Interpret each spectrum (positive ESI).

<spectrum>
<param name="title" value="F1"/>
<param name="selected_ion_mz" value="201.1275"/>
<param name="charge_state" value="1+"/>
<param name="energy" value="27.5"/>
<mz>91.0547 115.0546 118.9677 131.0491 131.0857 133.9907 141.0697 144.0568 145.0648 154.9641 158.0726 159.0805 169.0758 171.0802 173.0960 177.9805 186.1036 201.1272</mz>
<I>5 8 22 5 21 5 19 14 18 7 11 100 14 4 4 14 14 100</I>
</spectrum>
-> Ion formula C14H17O+; adduct and structure open.
Fragment ions: 91.0547 C7H7+ | 115.0546 C9H7+ (C5H10O lost) | 131.0491 C9H7O+ (C5H10 lost) | 131.0857 C10H11+ (C4H6O lost) | 141.0697 C11H9+ (C3H8O lost) | 144.0568 C10H8O+• | 145.0648 C10H9O+ (C4H8 lost) | 158.0726 C11H10O+• | 159.0805 C11H11O+ (C3H6 lost) | 173.0960 C12H13O+ (C2H4 lost) | 186.1036 C13H14O+• | 201.1272 C14H17O+ (precursor)

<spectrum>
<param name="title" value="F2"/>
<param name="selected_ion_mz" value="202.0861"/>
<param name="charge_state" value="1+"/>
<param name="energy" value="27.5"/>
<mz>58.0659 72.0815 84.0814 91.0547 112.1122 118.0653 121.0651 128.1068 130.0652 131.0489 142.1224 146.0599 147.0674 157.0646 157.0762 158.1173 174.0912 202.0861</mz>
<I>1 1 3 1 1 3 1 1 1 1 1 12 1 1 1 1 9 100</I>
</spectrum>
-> Ion formula C12H12NO2+; adduct and structure open.
Fragment ions: 91.0547 C7H7+ | 118.0653 C8H8N+ (C4H4O2 lost) | 121.0651 C8H9O+ (C4H3NO lost) | 130.0652 C9H8N+ (C3H4O2 lost) | 131.0489 C9H7O+ (C3H5NO lost) | 146.0599 C9H8NO+ (C3H4O lost) | 157.0646 C11H9O+ (CH3NO lost) | 174.0912 C11H12NO+ (CO lost) | 202.0861 C12H12NO2+ (precursor)

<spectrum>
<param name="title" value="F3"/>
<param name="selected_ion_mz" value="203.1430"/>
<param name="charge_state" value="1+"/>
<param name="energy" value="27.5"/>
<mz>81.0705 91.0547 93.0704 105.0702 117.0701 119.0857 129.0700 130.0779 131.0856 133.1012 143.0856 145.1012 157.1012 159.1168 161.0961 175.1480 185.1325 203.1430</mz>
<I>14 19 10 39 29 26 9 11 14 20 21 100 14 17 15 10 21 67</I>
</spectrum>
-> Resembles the [M+H-H2O]+ spectrum of 8a-methyl-3,5-dimethylidene-dodecahydronaphtho[2,3-b]furan-2-one (C=C1C(=O)OC2CC3(C)CCCC(=C)C3CC12, m/z 215.1430); the precursor differs by -C. That gives C14H19O+. The formula is firmer than the structure.
Fragment ions: 81.0705 C6H9+ | 91.0547 C7H7+ | 93.0704 C7H9+ | 105.0702 C8H9+ (C6H10O lost) | 117.0701 C9H9+ (C5H10O lost) | 119.0857 C9H11+ (C5H8O lost) | 129.0700 C10H9+ (C4H10O lost) | 130.0779 C10H10+• | 131.0856 C10H11+ (C4H8O lost) | 133.1012 C10H13+ (C4H6O lost) | 143.0856 C11H11+ (C3H8O lost) | 145.1012 C11H13+ (C3H6O lost) | 157.1012 C12H13+ (C2H6O lost) | 159.1168 C12H15+ (C2H4O lost) | 161.0961 C11H13O+ (C3H6 lost) | 175.1480 C13H19+ (CO lost) | 185.1325 C14H17+ (H2O lost) | 203.1430 C14H19O+ (precursor)

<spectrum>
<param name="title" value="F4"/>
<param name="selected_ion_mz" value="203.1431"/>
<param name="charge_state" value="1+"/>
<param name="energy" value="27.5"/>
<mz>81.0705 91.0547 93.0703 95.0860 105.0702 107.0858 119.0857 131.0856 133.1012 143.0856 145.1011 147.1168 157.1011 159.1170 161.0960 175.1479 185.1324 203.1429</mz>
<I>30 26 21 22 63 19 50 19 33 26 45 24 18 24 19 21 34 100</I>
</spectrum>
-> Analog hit: 8a-methyl-3,5-dimethylidene-dodecahydronaphtho[2,3-b]furan-2-one | C=C1C(=O)OC2CC3(C)CCCC(=C)C3CC12 | [M+H-H2O]+ | delta -12.0000 | -C. That gives C14H19O+. Treat the relationship as a lead only.
Fragment ions: 81.0705 C6H9+ | 91.0547 C7H7+ | 93.0703 C7H9+ | 95.0860 C7H11+ | 105.0702 C8H9+ (C6H10O lost) | 107.0858 C8H11+ (C6H8O lost) | 119.0857 C9H11+ (C5H8O lost) | 131.0856 C10H11+ (C4H8O lost) | 133.1012 C10H13+ (C4H6O lost) | 143.0856 C11H11+ (C3H8O lost) | 145.1011 C11H13+ (C3H6O lost) | 147.1168 C11H15+ (C3H4O lost) | 157.1011 C12H13+ (C2H6O lost) | 159.1170 C12H15+ (C2H4O lost) | 161.0960 C11H13O+ (C3H6 lost) | 175.1479 C13H19+ (CO lost) | 185.1324 C14H17+ (H2O lost) | 203.1429 C14H19O+ (precursor)

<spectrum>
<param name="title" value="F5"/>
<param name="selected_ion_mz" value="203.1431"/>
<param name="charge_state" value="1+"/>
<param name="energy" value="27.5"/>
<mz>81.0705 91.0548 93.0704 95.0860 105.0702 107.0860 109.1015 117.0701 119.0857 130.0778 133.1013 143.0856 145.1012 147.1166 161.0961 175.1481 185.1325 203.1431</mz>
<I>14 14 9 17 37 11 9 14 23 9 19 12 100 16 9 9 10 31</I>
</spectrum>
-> Ion formula C14H19O+; adduct and structure open.
Fragment ions: 81.0705 C6H9+ | 91.0548 C7H7+ | 93.0704 C7H9+ | 95.0860 C7H11+ | 105.0702 C8H9+ (C6H10O lost) | 107.0860 C8H11+ (C6H8O lost) | 109.1015 C8H13+ (C6H6O lost) | 117.0701 C9H9+ (C5H10O lost) | 119.0857 C9H11+ (C5H8O lost) | 133.1013 C10H13+ (C4H6O lost) | 143.0856 C11H11+ (C3H8O lost) | 145.1012 C11H13+ (C3H6O lost) | 147.1166 C11H15+ (C3H4O lost) | 161.0961 C11H13O+ (C3H6 lost) | 175.1481 C13H19+ (CO lost) | 185.1325 C14H17+ (H2O lost) | 203.1431 C14H19O+ (precursor)

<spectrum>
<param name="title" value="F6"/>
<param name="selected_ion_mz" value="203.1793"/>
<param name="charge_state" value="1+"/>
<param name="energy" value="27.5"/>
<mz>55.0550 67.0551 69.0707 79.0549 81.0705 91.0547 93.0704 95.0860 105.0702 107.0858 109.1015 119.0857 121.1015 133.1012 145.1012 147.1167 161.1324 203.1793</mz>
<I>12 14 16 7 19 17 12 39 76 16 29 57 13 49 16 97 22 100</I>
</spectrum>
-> Ion formula C15H23+; adduct and structure open.
Fragment ions: 55.0550 C4H7+ | 67.0551 C5H7+ | 69.0707 C5H9+ | 79.0549 C6H7+ | 81.0705 C6H9+ | 91.0547 C7H7+ | 93.0704 C7H9+ | 95.0860 C7H11+ | 105.0702 C8H9+ (C7H14 lost) | 107.0858 C8H11+ (C7H12 lost) | 109.1015 C8H13+ (C7H10 lost) | 119.0857 C9H11+ (C6H12 lost) | 121.1015 C9H13+ (C6H10 lost) | 133.1012 C10H13+ (C5H10 lost) | 145.1012 C11H13+ (C4H10 lost) | 147.1167 C11H15+ (C4H8 lost) | 161.1324 C12H17+ (C3H6 lost) | 203.1793 C15H23+ (precursor)

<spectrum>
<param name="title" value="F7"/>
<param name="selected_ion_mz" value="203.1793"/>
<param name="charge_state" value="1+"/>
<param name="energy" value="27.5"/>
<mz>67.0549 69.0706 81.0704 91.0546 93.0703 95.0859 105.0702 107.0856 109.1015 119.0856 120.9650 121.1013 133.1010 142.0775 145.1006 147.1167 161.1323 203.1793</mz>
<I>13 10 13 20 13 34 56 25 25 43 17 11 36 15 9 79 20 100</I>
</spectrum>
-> Ion formula C15H23+; adduct and structure open.
Fragment ions: 67.0549 C5H7+ | 69.0706 C5H9+ | 81.0704 C6H9+ | 91.0546 C7H7+ | 93.0703 C7H9+ | 95.0859 C7H11+ | 105.0702 C8H9+ (C7H14 lost) | 107.0856 C8H11+ (C7H12 lost) | 109.1015 C8H13+ (C7H10 lost) | 119.0856 C9H11+ (C6H12 lost) | 121.1013 C9H13+ (C6H10 lost) | 133.1010 C10H13+ (C5H10 lost) | 145.1006 C11H13+ (C4H10 lost) | 147.1167 C11H15+ (C4H8 lost) | 161.1323 C12H17+ (C3H6 lost) | 203.1793 C15H23+ (precursor)

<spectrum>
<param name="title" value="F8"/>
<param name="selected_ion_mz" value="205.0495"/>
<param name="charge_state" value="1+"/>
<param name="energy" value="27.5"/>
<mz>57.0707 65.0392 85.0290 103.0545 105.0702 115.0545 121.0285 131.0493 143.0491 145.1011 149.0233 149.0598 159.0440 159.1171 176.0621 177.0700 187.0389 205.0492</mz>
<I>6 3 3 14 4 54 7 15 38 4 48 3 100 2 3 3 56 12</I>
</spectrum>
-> Ion formula C11H9O4+; adduct and structure open.
Fragment ions: 103.0545 C8H7+ | 115.0545 C9H7+ (C2H2O4 lost) | 121.0285 C7H5O2+ (C4H4O2 lost) | 131.0493 C9H7O+ (C2H2O3 lost) | 143.0491 C10H7O+ (CH2O3 lost) | 149.0233 C8H5O3+ (C3H4O lost) | 159.0440 C10H7O2+ (CH2O2 lost) | 187.0389 C11H7O3+ (H2O lost) | 205.0492 C11H9O4+ (precursor)

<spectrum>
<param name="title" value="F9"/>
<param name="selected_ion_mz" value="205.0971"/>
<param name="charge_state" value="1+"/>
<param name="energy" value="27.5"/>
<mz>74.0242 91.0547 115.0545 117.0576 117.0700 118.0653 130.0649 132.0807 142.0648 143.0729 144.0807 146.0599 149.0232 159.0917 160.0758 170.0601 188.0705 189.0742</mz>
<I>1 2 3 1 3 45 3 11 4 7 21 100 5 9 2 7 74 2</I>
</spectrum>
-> Tryptophan, C11H12N2O2, [M+H]+, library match (level 2). SMILES NC(Cc1c[nH]c2ccccc12)C(=O)O. Belongs to Indoles and derivatives. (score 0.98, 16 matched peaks).
Fragment ions: 74.0242 C2H4NO2+ | 91.0547 C7H7+ | 115.0545 C9H7+ (C2H6N2O2 lost) | 117.0700 C9H9+ (C2H4N2O2 lost) | 118.0653 C8H8N+ (C3H5NO2 lost) | 130.0649 C9H8N+ indolylmethyl (quinolinium) | 132.0807 C9H10N+ (C2H3NO2 lost) | 142.0648 C10H8N+ (CH5NO2 lost) | 144.0807 C10H10N+ (CH3NO2 lost) | 146.0599 C9H8NO+ (C2H5NO lost) | 159.0917 C10H11N2+ tryptophan immonium | 160.0758 C10H10NO+ (CH3NO lost) | 170.0601 C11H8NO+ (H2O + NH3 lost) | 188.0705 C11H10NO2+ (NH3 lost)

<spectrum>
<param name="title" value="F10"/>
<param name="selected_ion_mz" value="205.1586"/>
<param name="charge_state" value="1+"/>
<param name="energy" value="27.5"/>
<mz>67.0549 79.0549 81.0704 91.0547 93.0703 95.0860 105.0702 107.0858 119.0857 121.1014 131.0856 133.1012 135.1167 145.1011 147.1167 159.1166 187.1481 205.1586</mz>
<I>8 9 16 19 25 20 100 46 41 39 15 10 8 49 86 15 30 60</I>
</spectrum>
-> Ion formula C14H21O+; adduct and structure open.
Fragment ions: 67.0549 C5H7+ | 79.0549 C6H7+ | 81.0704 C6H9+ | 91.0547 C7H7+ | 93.0703 C7H9+ | 95.0860 C7H11+ | 105.0702 C8H9+ | 107.0858 C8H11+ (C6H10O lost) | 119.0857 C9H11+ (C5H10O lost) | 121.1014 C9H13+ (C5H8O lost) | 131.0856 C10H11+ (C4H10O lost) | 133.1012 C10H13+ (C4H8O lost) | 135.1167 C10H15+ (C4H6O lost) | 145.1011 C11H13+ (C3H8O lost) | 147.1167 C11H15+ (C3H6O lost) | 159.1166 C12H15+ (C2H6O lost) | 187.1481 C14H19+ (H2O lost) | 205.1586 C14H21O+ (precursor)

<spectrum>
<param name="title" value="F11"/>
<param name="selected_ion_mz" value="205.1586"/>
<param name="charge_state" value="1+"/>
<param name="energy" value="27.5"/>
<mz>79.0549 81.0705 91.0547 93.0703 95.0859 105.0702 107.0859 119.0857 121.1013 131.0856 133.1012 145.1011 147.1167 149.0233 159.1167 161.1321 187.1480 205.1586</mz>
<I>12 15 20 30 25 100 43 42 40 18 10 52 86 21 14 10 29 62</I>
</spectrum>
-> Ion formula C14H21O+; adduct and structure open.
Fragment ions: 79.0549 C6H7+ | 81.0705 C6H9+ | 91.0547 C7H7+ | 93.0703 C7H9+ | 95.0859 C7H11+ | 105.0702 C8H9+ | 107.0859 C8H11+ (C6H10O lost) | 119.0857 C9H11+ (C5H10O lost) | 121.1013 C9H13+ (C5H8O lost) | 131.0856 C10H11+ (C4H10O lost) | 133.1012 C10H13+ (C4H8O lost) | 145.1011 C11H13+ (C3H8O lost) | 147.1167 C11H15+ (C3H6O lost) | 159.1167 C12H15+ (C2H6O lost) | 161.1321 C12H17+ (C2H4O lost) | 187.1480 C14H19+ (H2O lost) | 205.1586 C14H21O+ (precursor)

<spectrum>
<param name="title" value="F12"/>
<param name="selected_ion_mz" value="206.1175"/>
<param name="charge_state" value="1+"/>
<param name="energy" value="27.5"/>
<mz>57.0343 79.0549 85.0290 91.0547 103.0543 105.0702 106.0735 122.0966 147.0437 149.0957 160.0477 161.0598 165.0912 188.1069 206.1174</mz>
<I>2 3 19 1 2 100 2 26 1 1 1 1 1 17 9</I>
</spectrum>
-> Likely formula C12H15NO2 ([M+H]+, ion C12H16NO2+).
Fragment ions: 85.0290 C4H5O2+ | 105.0702 C8H9+ | 122.0966 C8H12N+ (C4H4O2 lost) | 188.1069 C12H14NO+ (H2O lost) | 206.1174 C12H16NO2+ (precursor)
Chance of each structure for C12H15NO2 [M+H]+: 4-oxo-N-(2-phenylethyl)butanamide, O=CCCC(=O)NCCc1ccccc1 (47%) | none of these (53%)

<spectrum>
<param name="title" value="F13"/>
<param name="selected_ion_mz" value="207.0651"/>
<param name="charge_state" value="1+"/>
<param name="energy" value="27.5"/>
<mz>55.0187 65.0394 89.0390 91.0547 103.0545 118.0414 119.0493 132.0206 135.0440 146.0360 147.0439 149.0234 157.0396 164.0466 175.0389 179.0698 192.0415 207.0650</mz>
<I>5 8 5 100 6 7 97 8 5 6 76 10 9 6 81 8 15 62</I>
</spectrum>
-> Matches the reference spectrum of Sinapic acid. Formula C11H12O5, ion [M+H-H2O]+, structure C(=O)(O)C=Cc1cc(OC)c(O)c(OC)c1. Regioisomers cannot be ruled out by MS2. Compound class: Phenylpropanoids and polyketides > Cinnamic acids and derivatives.
Fragment ions: 55.0187 C3H3O+ | 65.0394 C5H5+ | 89.0390 C7H5+ | 91.0547 C7H7+ benzyl/tropylium | 103.0545 C8H7+ | 119.0493 C8H7O+ (C3H4O3 lost) | 135.0440 C8H7O2+ (C3H4O2 lost) | 147.0439 C9H7O2+ coumaroyl acylium | 149.0234 C8H5O3+ (C3H6O lost) | 175.0389 C10H7O3+ (CH4O lost) | 179.0698 C10H11O3+ (CO lost) | 192.0415 C10H8O4+• | 207.0650 C11H11O4+ (precursor)

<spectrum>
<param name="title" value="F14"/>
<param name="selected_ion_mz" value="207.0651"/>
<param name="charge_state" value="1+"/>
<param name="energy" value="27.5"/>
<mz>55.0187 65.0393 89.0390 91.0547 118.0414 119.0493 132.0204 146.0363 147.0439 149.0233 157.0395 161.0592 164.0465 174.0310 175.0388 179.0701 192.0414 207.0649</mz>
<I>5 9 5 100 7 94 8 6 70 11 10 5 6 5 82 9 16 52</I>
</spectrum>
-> Putatively Sinapic acid (C11H12O5, [M+H-H2O]+): COc1cc(C=CC(=O)O)cc(OC)c1O. (Phenylpropanoids and polyketides > Cinnamic acids and derivatives).
Fragment ions: 55.0187 C3H3O+ | 65.0393 C5H5+ | 89.0390 C7H5+ | 91.0547 C7H7+ benzyl/tropylium | 119.0493 C8H7O+ (C3H4O3 lost) | 147.0439 C9H7O2+ coumaroyl acylium | 149.0233 C8H5O3+ (C3H6O lost) | 175.0388 C10H7O3+ (CH4O lost) | 179.0701 C10H11O3+ (CO lost) | 192.0414 C10H8O4+• | 207.0649 C11H11O4+ (precursor)

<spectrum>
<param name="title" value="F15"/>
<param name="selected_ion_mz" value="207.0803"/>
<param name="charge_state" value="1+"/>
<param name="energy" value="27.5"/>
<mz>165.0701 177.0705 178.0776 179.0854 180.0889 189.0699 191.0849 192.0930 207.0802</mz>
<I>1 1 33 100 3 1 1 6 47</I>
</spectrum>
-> Ion formula C15H11O+; adduct and structure open.
Fragment ions: 178.0776 C14H10+• | 179.0854 C14H11+ (CO lost) | 207.0802 C15H11O+ (precursor)

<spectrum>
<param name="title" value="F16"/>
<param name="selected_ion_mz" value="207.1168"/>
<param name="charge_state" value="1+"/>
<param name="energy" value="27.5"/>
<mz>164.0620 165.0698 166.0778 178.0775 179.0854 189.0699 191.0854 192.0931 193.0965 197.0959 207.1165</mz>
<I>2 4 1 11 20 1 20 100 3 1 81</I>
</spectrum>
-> Ion formula C16H15+; adduct and structure open.
Fragment ions: 165.0698 C13H9+ (C3H6 lost) | 178.0775 C14H10+• | 179.0854 C14H11+ (C2H4 lost) | 191.0854 C15H11+ (CH4 lost) | 192.0931 C15H12+• | 207.1165 C16H15+ (precursor)

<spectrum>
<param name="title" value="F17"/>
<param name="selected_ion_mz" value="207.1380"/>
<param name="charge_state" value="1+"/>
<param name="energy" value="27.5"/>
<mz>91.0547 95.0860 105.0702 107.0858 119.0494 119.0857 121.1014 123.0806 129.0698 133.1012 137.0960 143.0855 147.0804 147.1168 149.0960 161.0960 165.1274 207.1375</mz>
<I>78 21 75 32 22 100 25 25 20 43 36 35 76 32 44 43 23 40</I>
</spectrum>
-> Ion formula C13H19O2+; adduct and structure open.
Fragment ions: 91.0547 C7H7+ | 95.0860 C7H11+ | 105.0702 C8H9+ | 107.0858 C8H11+ | 119.0494 C8H7O+ (C5H12O lost) | 119.0857 C9H11+ (C4H8O2 lost) | 121.1014 C9H13+ (C4H6O2 lost) | 123.0806 C8H11O+ (C5H8O lost) | 129.0698 C10H9+ (C3H10O2 lost) | 133.1012 C10H13+ (C3H6O2 lost) | 137.0960 C9H13O+ (C4H6O lost) | 143.0855 C11H11+ (C2H8O2 lost) | 147.0804 C10H11O+ (C3H8O lost) | 147.1168 C11H15+ (C2H4O2 lost) | 149.0960 C10H13O+ (C3H6O lost) | 161.0960 C11H13O+ (C2H6O lost) | 165.1274 C11H17O+ (C2H2O lost) | 207.1375 C13H19O2+ (precursor)

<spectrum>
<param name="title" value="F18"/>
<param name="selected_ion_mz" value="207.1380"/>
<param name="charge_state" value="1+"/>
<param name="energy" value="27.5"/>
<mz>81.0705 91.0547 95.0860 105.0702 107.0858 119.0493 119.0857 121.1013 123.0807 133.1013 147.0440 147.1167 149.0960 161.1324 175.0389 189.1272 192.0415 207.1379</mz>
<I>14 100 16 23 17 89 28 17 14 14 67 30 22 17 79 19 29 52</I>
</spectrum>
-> Ion formula C13H19O2+; adduct and structure open.
Fragment ions: 81.0705 C6H9+ | 91.0547 C7H7+ | 95.0860 C7H11+ | 105.0702 C8H9+ | 107.0858 C8H11+ | 119.0493 C8H7O+ (C5H12O lost) | 119.0857 C9H11+ (C4H8O2 lost) | 121.1013 C9H13+ (C4H6O2 lost) | 123.0807 C8H11O+ (C5H8O lost) | 133.1013 C10H13+ (C3H6O2 lost) | 147.1167 C11H15+ (C2H4O2 lost) | 149.0960 C10H13O+ (C3H6O lost) | 161.1324 C12H17+ (CH2O2 lost) | 189.1272 C13H17O+ (H2O lost) | 207.1379 C13H19O2+ (precursor)
Chance of each structure for C13H18O2 [M+H]+: 3,5,5-trimethyl-4-[(E)-3-oxobut-1-enyl]cyclohex-2-en-1-one, CC(=O)C=CC1C(C)=CC(=O)CC1(C)C (8%) | 4-Oxo-b-ionone, CC(=O)C=CC1=C(C)C(=O)CCC1(C)C (3%) | none of these (89%)

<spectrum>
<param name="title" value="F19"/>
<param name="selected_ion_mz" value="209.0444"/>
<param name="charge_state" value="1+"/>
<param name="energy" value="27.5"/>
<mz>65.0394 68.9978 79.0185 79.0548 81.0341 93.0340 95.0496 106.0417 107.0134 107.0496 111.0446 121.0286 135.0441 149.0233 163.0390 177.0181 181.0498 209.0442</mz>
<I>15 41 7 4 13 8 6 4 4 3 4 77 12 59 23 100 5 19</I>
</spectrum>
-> Ion formula C10H9O5+; adduct and structure open.
Fragment ions: 65.0394 C5H5+ | 68.9978 C3HO2+ | 79.0185 C5H3O+ | 81.0341 C5H5O+ | 93.0340 C6H5O+ | 95.0496 C6H7O+ | 111.0446 C6H7O2+ (C4H2O3 lost) | 121.0286 C7H5O2+ (C3H4O3 lost) | 135.0441 C8H7O2+ (C2H2O3 lost) | 149.0233 C8H5O3+ (C2H4O2 lost) | 163.0390 C9H7O3+ (CH2O2 lost) | 177.0181 C9H5O4+ (CH4O lost) | 181.0498 C9H9O4+ (CO lost) | 209.0442 C10H9O5+ (precursor)

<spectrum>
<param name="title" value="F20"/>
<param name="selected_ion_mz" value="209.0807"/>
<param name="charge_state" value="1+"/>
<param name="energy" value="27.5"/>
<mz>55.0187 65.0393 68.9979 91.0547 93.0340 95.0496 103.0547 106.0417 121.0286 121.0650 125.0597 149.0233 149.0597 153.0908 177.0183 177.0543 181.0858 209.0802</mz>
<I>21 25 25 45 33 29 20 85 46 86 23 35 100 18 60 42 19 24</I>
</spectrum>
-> Ion formula C11H13O4+; adduct and structure open.
Fragment ions: 55.0187 C3H3O+ | 65.0393 C5H5+ | 68.9979 C3HO2+ | 91.0547 C7H7+ | 93.0340 C6H5O+ | 95.0496 C6H7O+ | 103.0547 C8H7+ | 106.0417 C7H6O+• | 121.0286 C7H5O2+ (C4H8O2 lost) | 121.0650 C8H9O+ (C3H4O3 lost) | 125.0597 C7H9O2+ (C4H4O2 lost) | 149.0233 C8H5O3+ (C3H8O lost) | 149.0597 C9H9O2+ (C2H4O2 lost) | 153.0908 C9H13O2+ (C2O2 lost) | 177.0543 C10H9O3+ (CH4O lost) | 181.0858 C10H13O3+ (CO lost) | 209.0802 C11H13O4+ (precursor)
